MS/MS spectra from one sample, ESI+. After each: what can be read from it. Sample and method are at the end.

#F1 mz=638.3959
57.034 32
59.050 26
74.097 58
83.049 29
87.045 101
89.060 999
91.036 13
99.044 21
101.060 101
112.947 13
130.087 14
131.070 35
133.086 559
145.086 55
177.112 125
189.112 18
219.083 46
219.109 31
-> Likely formula C27H56O15 ([M+NH4]+, ion C27H60NO15+). Likely class: Glycerolipids. RT 220 s.
Structure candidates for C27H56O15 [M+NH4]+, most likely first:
- OCCOCCOCCOCCOCCOCCOCCOCCOCCOCCOCCOCOCCOCCO, p=11%
- OCCOCCOCCOCCOCCOCCOCC(O)COCCOCCOCCOCCOCCOCCO (in silico), p=10%
- something else, p=79%
Peak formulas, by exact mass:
- 87.045 C4H7O2+
- 89.060 C4H9O2+
- 101.060 C5H9O2+
- 133.086 C6H13O3+
- 145.086 C7H13O3+
- 177.112 C8H17O4+

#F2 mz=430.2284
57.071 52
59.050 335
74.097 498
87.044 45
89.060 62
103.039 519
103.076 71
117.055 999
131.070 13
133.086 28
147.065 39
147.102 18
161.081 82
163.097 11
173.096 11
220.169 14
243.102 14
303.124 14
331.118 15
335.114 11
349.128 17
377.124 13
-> Ion formula C17H36NO11+; adduct and structure open. Likely class: Carboxylic acids and derivatives. RT 224 s.
Peak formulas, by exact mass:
- 57.071 C4H9+
- 59.050 C3H7O+
- 87.044 C4H7O2+
- 89.060 C4H9O2+
- 103.039 C4H7O3+
- 103.076 C5H11O2+
- 117.055 C5H9O3+
- 161.081 C7H13O4+

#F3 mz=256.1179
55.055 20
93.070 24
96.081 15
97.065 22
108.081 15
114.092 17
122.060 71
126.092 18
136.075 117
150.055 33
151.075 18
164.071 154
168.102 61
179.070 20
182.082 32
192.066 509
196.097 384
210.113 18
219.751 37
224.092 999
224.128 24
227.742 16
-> Likely formula C12H17NO5 ([M+H]+, ion C12H18NO5+). RT 236 s.
Structure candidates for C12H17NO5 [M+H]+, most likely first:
- COC(=O)CCC1(C)C=C(CC(=O)OC)NC1=O, p=8%
- COC(=O)C=C1CNC(=O)C1(C)CCC(=O)OC, p=6%
- COC(=O)CCC1C(=O)NC2(C)OC(=O)CC12C, p=4%
- something else, p=82%
Peak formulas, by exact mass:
- 122.060 C7H8NO+ (loss of C5H10O4)
- 136.075 C8H10NO+ (loss of C4H8O4)
- 164.071 C9H10NO2+ (loss of C3H8O3)
- 168.102 C9H14NO2+ (loss of C3H4O3)
- 192.066 C10H10NO3+ (loss of C2H8O2)
- 196.097 C10H14NO3+ (loss of C2H4O2)
- 224.092 C11H14NO4+ (loss of CH4O)

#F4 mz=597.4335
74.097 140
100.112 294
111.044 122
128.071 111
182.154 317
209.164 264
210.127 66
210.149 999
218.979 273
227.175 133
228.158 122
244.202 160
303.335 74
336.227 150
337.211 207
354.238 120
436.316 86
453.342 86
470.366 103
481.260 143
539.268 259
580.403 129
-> Likely formula C30H56N6O6 ([M+H]+, ion C30H57N6O6+). Likely class: Fatty Acyls. RT 237 s.
Structure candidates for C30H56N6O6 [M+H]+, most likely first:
- NC(=O)CCCCC(=O)NCCCCCCNC(=O)CCCCC(=O)NCCCCCCNC(=O)CCCCC(N)=O (in silico), p=14%
- something else, p=86%
Peak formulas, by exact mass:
- 74.097 C4H12N+
- 100.112 C6H14N+
- 111.044 C6H7O2+
- 128.071 C6H10NO2+
- 182.154 C11H20NO+
- 209.164 C12H21N2O+
- 210.149 C12H20NO2+
- 244.202 C12H26N3O2+
- 337.211 C16H27N5O3+•
- 354.238 C16H30N6O3+•

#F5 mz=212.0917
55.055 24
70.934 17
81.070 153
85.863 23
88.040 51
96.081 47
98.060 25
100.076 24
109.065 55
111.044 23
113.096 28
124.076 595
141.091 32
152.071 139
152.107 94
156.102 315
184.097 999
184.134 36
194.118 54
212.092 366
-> Ion formula C10H14NO4+; adduct and structure open. RT 238 s.
Peak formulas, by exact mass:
- 81.070 C6H9+ (loss of C4H5NO4)
- 88.040 C3H6NO2+ (loss of C7H8O2)
- 96.081 C6H10N+ (loss of C4H4O4)
- 109.065 C7H9O+ (loss of C3H5NO3)
- 124.076 C7H10NO+ (loss of C3H4O3)
- 152.071 C8H10NO2+ (loss of C2H4O2)
- 156.102 C8H14NO2+ (loss of C2O2)
- 184.097 C9H14NO3+ (loss of CO)
- 212.092 C10H14NO4+ precursor

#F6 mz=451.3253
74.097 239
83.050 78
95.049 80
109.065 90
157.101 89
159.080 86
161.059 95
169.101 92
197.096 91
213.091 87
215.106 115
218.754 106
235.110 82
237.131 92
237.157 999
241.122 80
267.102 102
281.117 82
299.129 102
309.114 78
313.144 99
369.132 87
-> Likely formula C11H22N2O2 ([2M+Na]+, ion C22H44N4NaO4+). Likely class: Fatty Acyls. This ion alone may not settle the call. RT 240 s.
Peak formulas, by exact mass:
- 74.097 C4H12N+
- 83.050 C5H7O+
- 95.049 C6H7O+
- 109.065 C7H9O+
- 157.101 C12H13+
- 161.059 C10H9O2+
- 169.101 C13H13+
- 197.096 C14H13O+
- 213.091 C14H13O2+
- 215.106 C14H15O2+
- 237.157 C11H22N2NaO2+
- 241.122 C16H17O2+

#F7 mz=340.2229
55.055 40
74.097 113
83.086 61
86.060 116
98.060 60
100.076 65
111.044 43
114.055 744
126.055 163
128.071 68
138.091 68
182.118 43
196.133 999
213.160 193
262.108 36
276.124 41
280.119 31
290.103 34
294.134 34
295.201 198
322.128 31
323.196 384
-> Ion formula probably C17H30N3O4+. RT 241 s.
Peak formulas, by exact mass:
- 55.055 C4H7+
- 74.097 C4H12N+
- 83.086 C6H11+
- 86.060 C4H8NO+
- 98.060 C5H8NO+
- 100.076 C5H10NO+
- 111.044 C6H7O2+
- 114.055 C5H8NO2+
- 126.055 C6H8NO2+
- 128.071 C6H10NO2+
- 138.091 C8H12NO+
- 182.118 C10H16NO2+ (loss of C7H14N2O2)
- 196.133 C11H18NO2+ (loss of C6H12N2O2)
- 213.160 C11H21N2O2+ (loss of C6H9NO2)
- 295.201 C16H27N2O3+ (loss of CH3NO)
- 323.196 C17H27N2O4+ (loss of NH3)

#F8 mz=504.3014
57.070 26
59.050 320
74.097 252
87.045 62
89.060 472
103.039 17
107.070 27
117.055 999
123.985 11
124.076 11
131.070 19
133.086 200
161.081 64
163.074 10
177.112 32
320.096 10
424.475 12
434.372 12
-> Ion formula C21H46NO12+; adduct and structure open. Likely class: Carboxylic acids and derivatives. RT 243 s.
Peak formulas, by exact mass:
- 59.050 C3H7O+
- 87.045 C4H7O2+
- 89.060 C4H9O2+
- 117.055 C5H9O3+
- 133.086 C6H13O3+
- 161.081 C7H13O4+

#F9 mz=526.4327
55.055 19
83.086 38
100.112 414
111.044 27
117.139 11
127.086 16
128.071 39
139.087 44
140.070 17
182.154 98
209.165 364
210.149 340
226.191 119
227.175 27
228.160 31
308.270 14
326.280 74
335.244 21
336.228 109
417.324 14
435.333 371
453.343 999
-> Unknown. RT 245 s.

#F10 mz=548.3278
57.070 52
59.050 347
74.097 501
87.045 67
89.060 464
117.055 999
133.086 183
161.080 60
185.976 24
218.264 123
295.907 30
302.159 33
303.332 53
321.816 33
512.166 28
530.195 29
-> Ion formula C23H50NO13+; adduct and structure open. RT 254 s.
Peak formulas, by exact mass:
- 57.070 C4H9+
- 59.050 C3H7O+
- 87.045 C4H7O2+
- 89.060 C4H9O2+
- 117.055 C5H9O3+
- 133.086 C6H13O3+
- 161.080 C7H13O4+

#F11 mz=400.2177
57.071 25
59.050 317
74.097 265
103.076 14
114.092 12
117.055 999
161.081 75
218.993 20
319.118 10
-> Ion formula C16H34NO10+; adduct and structure open. Likely class: Carboxylic acids and derivatives. RT 255 s.
Peak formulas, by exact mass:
- 59.050 C3H7O+
- 117.055 C5H9O3+
- 161.081 C7H13O4+

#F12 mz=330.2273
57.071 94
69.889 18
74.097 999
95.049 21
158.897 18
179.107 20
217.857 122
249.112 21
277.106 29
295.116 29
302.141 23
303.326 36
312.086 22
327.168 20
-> Ion formula C17H32NO5+; adduct and structure open. This ion alone may not settle the call. RT 256 s.
Peak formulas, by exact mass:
- 57.071 C4H9+
- 74.097 C4H12N+

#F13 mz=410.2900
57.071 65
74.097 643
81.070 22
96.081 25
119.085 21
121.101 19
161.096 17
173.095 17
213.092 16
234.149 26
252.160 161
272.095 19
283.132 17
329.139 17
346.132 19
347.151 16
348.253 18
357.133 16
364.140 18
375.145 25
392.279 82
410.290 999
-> Ion formula C23H40NO5+; adduct and structure open. RT 261 s.
Peak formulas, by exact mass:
- 57.071 C4H9+
- 74.097 C4H12N+
- 252.160 C14H22NO3+ (loss of C9H18O2)
- 392.279 C23H38NO4+ (loss of H2O)
- 410.290 C23H40NO5+ precursor

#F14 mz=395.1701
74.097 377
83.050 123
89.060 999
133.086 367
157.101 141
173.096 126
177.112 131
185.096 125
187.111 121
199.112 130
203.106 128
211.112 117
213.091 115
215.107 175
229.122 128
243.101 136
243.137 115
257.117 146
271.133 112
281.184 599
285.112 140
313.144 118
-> Likely formula C20H26O8 ([M+H]+, ion C20H27O8+). RT 265 s.
Peak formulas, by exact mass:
- 83.050 C5H7O+
- 89.060 C4H9O2+
- 133.086 C6H13O3+
- 157.101 C12H13+
- 173.096 C12H13O+
- 177.112 C8H17O4+
- 185.096 C13H13O+
- 187.111 C13H15O+
- 199.112 C14H15O+ (loss of C6H12O7)
- 203.106 C13H15O2+ (loss of C7H12O6)
- 211.112 C15H15O+ (loss of C5H12O7)
- 213.091 C14H13O2+ (loss of C6H14O6)
- 215.107 C14H15O2+ (loss of C6H12O6)
- 229.122 C15H17O2+ (loss of C5H10O6)
- 243.101 C15H15O3+ (loss of C5H12O5)
- 271.133 C17H19O3+ (loss of C3H8O5)
- 285.112 C17H17O4+ (loss of C3H10O4)
- 313.144 C19H21O4+ (loss of CH6O4)

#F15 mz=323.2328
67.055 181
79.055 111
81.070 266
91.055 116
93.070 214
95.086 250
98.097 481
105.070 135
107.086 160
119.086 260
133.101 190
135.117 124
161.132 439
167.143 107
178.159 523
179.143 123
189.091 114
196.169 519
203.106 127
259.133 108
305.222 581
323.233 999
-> Ion formula probably C18H31N2O3+. RT 285 s.
Peak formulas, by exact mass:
- 67.055 C5H7+
- 79.055 C6H7+
- 81.070 C6H9+
- 91.055 C7H7+
- 93.070 C7H9+
- 95.086 C7H11+
- 98.097 C6H12N+
- 105.070 C8H9+
- 107.086 C8H11+
- 119.086 C9H11+
- 133.101 C10H13+ (loss of C8H18N2O3)
- 135.117 C10H15+ (loss of C8H16N2O3)
- 161.132 C12H17+ (loss of C6H14N2O3)
- 167.143 C11H19O+ (loss of C7H12N2O2)
- 178.159 C12H20N+ (loss of C6H11NO3)
- 179.143 C12H19O+ (loss of C6H12N2O2)
- 196.169 C12H22NO+ (loss of C6H9NO2)
- 305.222 C18H29N2O2+ (loss of H2O)
- 323.233 C18H31N2O3+ precursor

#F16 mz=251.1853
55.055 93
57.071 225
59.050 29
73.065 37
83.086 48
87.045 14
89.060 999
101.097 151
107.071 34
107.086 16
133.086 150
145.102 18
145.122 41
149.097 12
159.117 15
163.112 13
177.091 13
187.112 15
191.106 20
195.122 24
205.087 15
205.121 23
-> Level 2: Tetraethyleneglycol monobutyl ether | C12H26O5 | [M+H]+ | CCCCOCCOCCOCCOCCO Stereochemistry is not determined. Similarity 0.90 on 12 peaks. RT 287 s.
Peak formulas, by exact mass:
- 55.055 C4H7+ (loss of C8H20O5)
- 57.071 C4H9+ (*CCCC)
- 59.050 C3H7O+ (loss of C9H20O4)
- 73.065 C4H9O+ (*OCCCC)
- 83.086 C6H11+ (loss of C6H16O5)
- 87.045 C4H7O2+ (loss of C8H20O3)
- 89.060 C4H9O2+ (*CCOCCO)
- 101.097 C6H13O+ (*CCOCCCC)
- 107.071 C4H11O3+ (*OCCOCCO)
- 133.086 C6H13O3+ (*CCOCCOCCO)
- 145.122 C8H17O2+ (*CCOCCOCCCC)
- 195.122 C8H19O5+ (*OCCOCCOCCOCCO)

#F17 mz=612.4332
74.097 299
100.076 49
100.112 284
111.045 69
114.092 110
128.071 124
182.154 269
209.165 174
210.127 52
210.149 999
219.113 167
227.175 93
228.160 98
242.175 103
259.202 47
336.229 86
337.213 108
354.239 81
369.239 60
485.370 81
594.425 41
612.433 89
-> Likely formula C31H57N5O7 ([M+H]+, ion C31H58N5O7+). Likely class: Fatty Acyls. RT 300 s.
Peak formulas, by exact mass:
- 74.097 C4H12N+
- 100.076 C5H10NO+
- 100.112 C6H14N+
- 111.045 C6H7O2+
- 114.092 C6H12NO+
- 128.071 C6H10NO2+
- 182.154 C11H20NO+
- 209.165 C12H21N2O+
- 210.149 C12H20NO2+
- 219.113 C12H15N2O2+
- 227.175 C12H23N2O2+
- 228.160 C12H22NO3+
- 242.175 C13H24NO3+
- 259.202 C13H27N2O3+
- 336.229 C18H30N3O3+
- 337.213 C18H29N2O4+
- 354.239 C18H32N3O4+
- 369.239 C19H33N2O5+
- 485.370 C25H49N4O5+ (loss of C6H9NO2)
- 594.425 C31H56N5O6+ (loss of H2O)
- 612.433 C31H58N5O7+ precursor

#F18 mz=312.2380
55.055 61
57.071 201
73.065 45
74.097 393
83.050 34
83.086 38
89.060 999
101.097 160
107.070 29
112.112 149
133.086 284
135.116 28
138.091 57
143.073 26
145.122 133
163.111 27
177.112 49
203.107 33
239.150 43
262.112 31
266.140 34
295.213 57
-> Ion formula C14H34NO6+; adduct and structure open. Likely class: Organooxygen compounds. RT 303 s.
Peak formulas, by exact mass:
- 55.055 C4H7+
- 57.071 C4H9+
- 73.065 C4H9O+
- 89.060 C4H9O2+
- 101.097 C6H13O+
- 133.086 C6H13O3+ (loss of C8H21NO3)
- 145.122 C8H17O2+ (loss of C6H17NO4)
- 239.150 C10H23O6+ (loss of C4H11N)

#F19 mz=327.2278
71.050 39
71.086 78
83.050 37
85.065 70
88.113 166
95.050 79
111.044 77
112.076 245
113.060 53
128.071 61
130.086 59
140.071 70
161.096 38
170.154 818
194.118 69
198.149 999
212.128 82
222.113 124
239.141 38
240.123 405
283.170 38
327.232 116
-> Ion formula C17H31N2O4+; adduct and structure open. RT 305 s.
Peak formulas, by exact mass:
- 71.086 C5H11+
- 85.065 C5H9O+
- 88.113 C5H14N+
- 95.050 C6H7O+
- 111.044 C6H7O2+
- 112.076 C6H10NO+
- 113.060 C6H9O2+
- 128.071 C6H10NO2+ (loss of C11H21NO2)
- 130.086 C6H12NO2+ (loss of C11H19NO2)
- 140.071 C7H10NO2+ (loss of C10H21NO2)
- 170.154 C10H20NO+ (loss of C7H11NO3)
- 194.118 C11H16NO2+ (loss of C6H15NO2)
- 198.149 C11H20NO2+ (loss of C6H11NO2)
- 212.128 C11H18NO3+ (loss of C6H13NO)
- 240.123 C12H18NO4+ (loss of C5H13N)
- 327.232 C17H31N2O4+ precursor

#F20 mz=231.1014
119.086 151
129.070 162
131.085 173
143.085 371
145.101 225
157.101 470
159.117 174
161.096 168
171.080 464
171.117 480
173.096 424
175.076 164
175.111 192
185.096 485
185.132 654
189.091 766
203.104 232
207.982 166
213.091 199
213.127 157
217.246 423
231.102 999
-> Ion formula C14H15O3+; adduct and structure open. RT 309 s.
Peak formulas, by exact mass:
- 119.086 C9H11+ (loss of C5H4O3)
- 129.070 C10H9+ (loss of C4H6O3)
- 131.085 C10H11+ (loss of C4H4O3)
- 143.085 C11H11+ (loss of C3H4O3)
- 145.101 C11H13+ (loss of C3H2O3)
- 157.101 C12H13+ (loss of C2H2O3)
- 159.117 C12H15+ (loss of C2O3)
- 161.096 C11H13O+ (loss of C3H2O2)
- 171.080 C12H11O+ (loss of C2H4O2)
- 173.096 C12H13O+ (loss of C2H2O2)
- 175.076 C11H11O2+ (loss of C3H4O)
- 175.111 C12H15O+ (loss of C2O2)
- 185.096 C13H13O+ (loss of CH2O2)
- 189.091 C12H13O2+ (loss of C2H2O)
- 213.091 C14H13O2+ (loss of H2O)
- 231.102 C14H15O3+ precursor

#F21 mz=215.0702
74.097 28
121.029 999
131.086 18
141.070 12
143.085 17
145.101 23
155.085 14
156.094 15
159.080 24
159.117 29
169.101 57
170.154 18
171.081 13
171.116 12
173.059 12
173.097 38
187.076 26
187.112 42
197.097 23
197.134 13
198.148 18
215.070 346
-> Likely formula C13H10O3 ([M+H]+, ion C13H11O3+). RT 311 s.
Structure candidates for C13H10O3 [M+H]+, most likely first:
- Phenyl salicylate, O=C(Oc1ccccc1)c1ccccc1O, p=15%
- 4,4'-Dihydroxybenzophenone, O=C(c1ccc(O)cc1)c1ccc(O)cc1, p=5%
- something else, p=80%
Peak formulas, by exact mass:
- 121.029 C7H5O2+ (loss of C6H6O)
- 215.070 C13H11O3+ precursor

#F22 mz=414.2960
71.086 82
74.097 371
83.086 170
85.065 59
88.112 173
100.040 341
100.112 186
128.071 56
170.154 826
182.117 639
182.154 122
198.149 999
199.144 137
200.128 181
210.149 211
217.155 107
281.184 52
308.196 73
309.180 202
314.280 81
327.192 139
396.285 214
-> Likely formula C21H39N3O5 ([M+H]+, ion C21H40N3O5+). Likely class: Fatty Acyls. RT 325 s.
Peak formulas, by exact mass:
- 71.086 C5H11+
- 74.097 C4H12N+
- 83.086 C6H11+
- 85.065 C5H9O+
- 88.112 C5H14N+
- 100.040 C4H6NO2+
- 100.112 C6H14N+
- 128.071 C6H10NO2+
- 170.154 C10H20NO+
- 182.117 C10H16NO2+
- 182.154 C11H20NO+
- 198.149 C11H20NO2+
- 199.144 C10H19N2O2+
- 200.128 C10H18NO3+
- 210.149 C12H20NO2+
- 217.155 C10H21N2O3+ (loss of C11H19NO2)
- 327.192 C16H27N2O5+ (loss of C5H13N)

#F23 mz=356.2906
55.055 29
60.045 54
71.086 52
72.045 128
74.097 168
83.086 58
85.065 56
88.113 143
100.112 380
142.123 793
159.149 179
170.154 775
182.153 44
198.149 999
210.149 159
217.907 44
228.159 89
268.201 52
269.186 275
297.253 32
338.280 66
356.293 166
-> Ion formula C19H38N3O3+; adduct and structure open. RT 326 s.
Peak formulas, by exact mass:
- 60.045 C2H6NO+
- 71.086 C5H11+
- 72.045 C3H6NO+
- 74.097 C4H12N+
- 83.086 C6H11+
- 85.065 C5H9O+
- 88.113 C5H14N+
- 100.112 C6H14N+
- 142.123 C8H16NO+
- 159.149 C8H19N2O+ (loss of C11H19NO2)
- 170.154 C10H20NO+ (loss of C9H18N2O2)
- 182.153 C11H20NO+ (loss of C8H18N2O2)
- 198.149 C11H20NO2+ (loss of C8H18N2O)
- 210.149 C12H20NO2+ (loss of C7H18N2O)
- 228.159 C12H22NO3+ (loss of C7H16N2)
- 269.186 C14H25N2O3+ (loss of C5H13N)
- 338.280 C19H36N3O2+ (loss of H2O)
- 356.293 C19H38N3O3+ precursor

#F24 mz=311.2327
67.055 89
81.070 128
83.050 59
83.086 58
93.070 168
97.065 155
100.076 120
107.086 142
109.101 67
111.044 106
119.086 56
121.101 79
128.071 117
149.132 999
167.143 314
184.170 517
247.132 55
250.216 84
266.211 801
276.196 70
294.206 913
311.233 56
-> Ion formula probably C17H31N2O3+. RT 329 s.
Peak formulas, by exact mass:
- 67.055 C5H7+
- 81.070 C6H9+
- 83.050 C5H7O+
- 83.086 C6H11+
- 93.070 C7H9+
- 97.065 C6H9O+
- 100.076 C5H10NO+
- 107.086 C8H11+
- 109.101 C8H13+
- 111.044 C6H7O2+
- 119.086 C9H11+ (loss of C8H20N2O3)
- 121.101 C9H13+ (loss of C8H18N2O3)
- 128.071 C6H10NO2+ (loss of C11H21NO)
- 149.132 C11H17+ (loss of C6H14N2O3)
- 167.143 C11H19O+ (loss of C6H12N2O2)
- 184.170 C11H22NO+ (loss of C6H9NO2)
- 266.211 C16H28NO2+ (loss of CH3NO)
- 276.196 C17H26NO2+ (loss of H2O + NH3)
- 294.206 C17H28NO3+ (loss of NH3)
- 311.233 C17H31N2O3+ precursor

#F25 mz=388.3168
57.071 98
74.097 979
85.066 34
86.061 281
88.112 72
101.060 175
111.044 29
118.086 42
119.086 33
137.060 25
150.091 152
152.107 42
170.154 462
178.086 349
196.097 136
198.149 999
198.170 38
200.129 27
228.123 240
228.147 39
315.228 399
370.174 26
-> Ion formula C20H42N3O4+; adduct and structure open. This ion alone may not settle the call. RT 335 s.
Peak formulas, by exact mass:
- 57.071 C4H9+
- 74.097 C4H12N+
- 86.061 C4H8NO+
- 88.112 C5H14N+
- 101.060 C5H9O2+
- 118.086 C5H12NO2+
- 150.091 C9H12NO+
- 152.107 C9H14NO+
- 170.154 C10H20NO+
- 178.086 C10H12NO2+
- 196.097 C10H14NO3+ (loss of C10H28N2O)
- 198.149 C11H20NO2+ (loss of C9H22N2O2)
- 315.228 C16H31N2O4+ (loss of C4H11N)

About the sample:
Source given for the study: environmental samples
Acquired on: Q Exactive
Study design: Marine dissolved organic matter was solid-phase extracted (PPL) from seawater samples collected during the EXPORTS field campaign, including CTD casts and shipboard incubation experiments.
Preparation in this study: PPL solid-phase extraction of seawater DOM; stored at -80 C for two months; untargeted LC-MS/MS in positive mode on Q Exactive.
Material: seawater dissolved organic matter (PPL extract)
Setting: shipboard incubation experiment
Method: LC-MS/MS positive mode, Q Exactive
Title: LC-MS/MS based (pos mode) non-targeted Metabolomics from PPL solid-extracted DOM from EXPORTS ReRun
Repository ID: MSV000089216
